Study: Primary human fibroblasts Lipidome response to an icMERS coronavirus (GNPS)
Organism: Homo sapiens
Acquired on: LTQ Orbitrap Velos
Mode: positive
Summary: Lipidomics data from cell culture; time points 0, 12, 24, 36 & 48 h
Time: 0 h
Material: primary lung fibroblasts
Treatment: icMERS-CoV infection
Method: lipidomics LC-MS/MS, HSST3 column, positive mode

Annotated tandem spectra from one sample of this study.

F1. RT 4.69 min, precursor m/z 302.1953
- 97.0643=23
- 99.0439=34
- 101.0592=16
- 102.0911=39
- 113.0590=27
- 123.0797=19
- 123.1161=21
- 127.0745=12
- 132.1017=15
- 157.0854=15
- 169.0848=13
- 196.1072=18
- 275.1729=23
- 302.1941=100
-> Composition C15H28NO5+; not identified further.
Peak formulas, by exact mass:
- 97.0643 C6H9O+
- 99.0439 C5H7O2+
- 101.0592 C5H9O2+
- 102.0911 C5H12NO+
- 113.0590 C6H9O2+ loss of C9H19NO3
- 123.0797 C8H11O+ loss of C7H17NO4
- 123.1161 C9H15+ loss of C6H13NO5
- 127.0745 C7H11O2+ loss of C8H17NO3
- 132.1017 C6H14NO2+ loss of C9H14O3
- 157.0854 C8H13O3+ loss of C7H15NO2
- 169.0848 C9H13O3+ loss of C6H15NO2
- 302.1941 precursor

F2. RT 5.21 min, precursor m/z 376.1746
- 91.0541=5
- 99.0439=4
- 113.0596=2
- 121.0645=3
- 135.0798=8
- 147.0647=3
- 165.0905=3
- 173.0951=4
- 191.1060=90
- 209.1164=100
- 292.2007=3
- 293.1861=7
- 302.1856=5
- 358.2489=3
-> Ion formula probably C20H26NO6+.
Peak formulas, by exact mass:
- 91.0541 C7H7+
- 135.0798 C9H11O+
- 191.1060 C12H15O2+ loss of C8H11NO4
- 209.1164 C12H17O3+ loss of C8H9NO3

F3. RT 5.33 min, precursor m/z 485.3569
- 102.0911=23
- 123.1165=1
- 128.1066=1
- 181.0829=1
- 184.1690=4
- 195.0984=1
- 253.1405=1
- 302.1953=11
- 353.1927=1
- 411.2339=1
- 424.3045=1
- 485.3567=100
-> Likely formula C26H48N2O6 ([M+H]+, ion C26H49N2O6+).
Structure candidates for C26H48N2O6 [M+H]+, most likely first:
- 0.49 CC1(C)CC(OC(=O)CCC(=O)OC2CC(C)(C)N(CCO)C(C)(C)C2)CC(C)(C)N1CCO
- 0.08 CCON1C(C)(C)CC(OC(=O)CCC(=O)OC2CC(C)(C)N(OCC)C(C)(C)C2)CC1(C)C
- 0.43 none of these
Peak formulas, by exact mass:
- 102.0911 C5H12NO+
- 123.1165 C9H15+
- 128.1066 C7H14NO+
- 184.1690 C11H22NO+
- 302.1953 C15H28NO5+ loss of C11H21NO
- 424.3045 C24H42NO5+ loss of C2H7NO
- 485.3567 precursor

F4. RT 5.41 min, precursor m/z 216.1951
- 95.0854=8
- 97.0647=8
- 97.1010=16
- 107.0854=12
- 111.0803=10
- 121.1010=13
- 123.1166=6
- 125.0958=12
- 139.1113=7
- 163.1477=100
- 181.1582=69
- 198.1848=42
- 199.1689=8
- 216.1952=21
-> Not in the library, but it fragments like 3-hydroxylauric acid (CCCCCCCCCC(O)CC(=O)O) offset by -0.9840 = +HN -O. Formula C12H25NO2, [M+H]+. Most simply O replaced by NH (such as acid to amide), position undetermined. The formula is firmer than the structure.
Peak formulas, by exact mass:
- 95.0854 C7H11+ loss of C5H15NO2
- 97.0647 C6H9O+ loss of C6H17NO
- 97.1010 C7H13+ loss of C5H13NO2
- 107.0854 C8H11+ loss of C4H15NO2
- 111.0803 C7H11O+ loss of C5H15NO
- 121.1010 C9H13+ loss of C3H13NO2
- 123.1166 C9H15+ loss of C3H11NO2
- 139.1113 C9H15O+ loss of C3H11NO
- 163.1477 C12H19+ loss of 2 H2O + NH3
- 181.1582 C12H21O+ loss of H2O + NH3
- 198.1848 C12H24NO+ loss of H2O
- 199.1689 C12H23O2+ loss of NH3
- 216.1952 precursor

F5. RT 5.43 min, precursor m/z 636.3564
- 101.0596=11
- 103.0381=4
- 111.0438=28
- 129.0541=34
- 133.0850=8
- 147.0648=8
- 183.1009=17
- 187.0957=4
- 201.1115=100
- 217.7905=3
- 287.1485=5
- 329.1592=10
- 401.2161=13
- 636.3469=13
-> Likely formula C30H50O13 ([M+NH4]+, ion C30H54NO13+).
Structure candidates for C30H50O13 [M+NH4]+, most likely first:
- 0.19 O=C(O)CCCCC(=O)OCCCCOC(=O)CCCCC(=O)OCCCCOC(=O)CCCCC(=O)OCCCCO (in silico)
- 0.81 none of these
Peak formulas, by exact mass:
- 101.0596 C5H9O2+
- 103.0381 C4H7O3+
- 111.0438 C6H7O2+
- 129.0541 C6H9O3+
- 133.0850 C6H13O3+
- 147.0648 C6H11O4+
- 183.1009 C10H15O3+
- 187.0957 C9H15O4+
- 201.1115 C10H17O4+
- 287.1485 C14H23O6+
- 329.1592 C16H25O7+
- 401.2161 C20H33O8+

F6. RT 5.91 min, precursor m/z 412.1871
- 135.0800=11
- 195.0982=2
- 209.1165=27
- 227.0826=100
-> [M+NH4]+ of C21H27ClO5: CC(C)(c1ccc(OCC(O)CO)cc1)c1ccc(OCC(O)CCl)cc1, or an isomer much like it.
Structure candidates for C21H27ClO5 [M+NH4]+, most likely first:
- 0.40 CC(C)(c1ccc(OCC(O)CO)cc1)c1ccc(OCC(O)CCl)cc1
- 0.60 none of these
Peak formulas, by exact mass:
- 135.0800 C9H11O+
- 209.1165 C12H17O3+
- 227.0826 C12H16ClO2+ loss of C9H15NO3

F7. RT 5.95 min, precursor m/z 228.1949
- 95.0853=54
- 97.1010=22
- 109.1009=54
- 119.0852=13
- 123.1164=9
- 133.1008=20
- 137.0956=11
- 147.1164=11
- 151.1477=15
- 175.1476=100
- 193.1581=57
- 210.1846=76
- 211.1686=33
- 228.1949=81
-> Composition C13H26NO2+; not identified further. Likely class: Fatty Acyls.
Peak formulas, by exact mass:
- 95.0853 C7H11+ loss of C6H15NO2
- 97.1010 C7H13+ loss of C6H13NO2
- 109.1009 C8H13+ loss of C5H13NO2
- 119.0852 C9H11+ loss of C4H15NO2
- 123.1164 C9H15+ loss of C4H11NO2
- 133.1008 C10H13+ loss of C3H13NO2
- 147.1164 C11H15+ loss of C2H11NO2
- 151.1477 C11H19+ loss of C2H7NO2
- 175.1476 C13H19+ loss of 2 H2O + NH3
- 193.1581 C13H21O+ loss of H2O + NH3
- 210.1846 C13H24NO+ loss of H2O
- 211.1686 C13H23O2+ loss of NH3
- 228.1949 precursor

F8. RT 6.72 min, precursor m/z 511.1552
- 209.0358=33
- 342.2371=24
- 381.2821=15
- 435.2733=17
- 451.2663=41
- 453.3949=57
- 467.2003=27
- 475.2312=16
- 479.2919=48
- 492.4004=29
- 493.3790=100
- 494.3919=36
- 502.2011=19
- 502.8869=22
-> Not annotated.
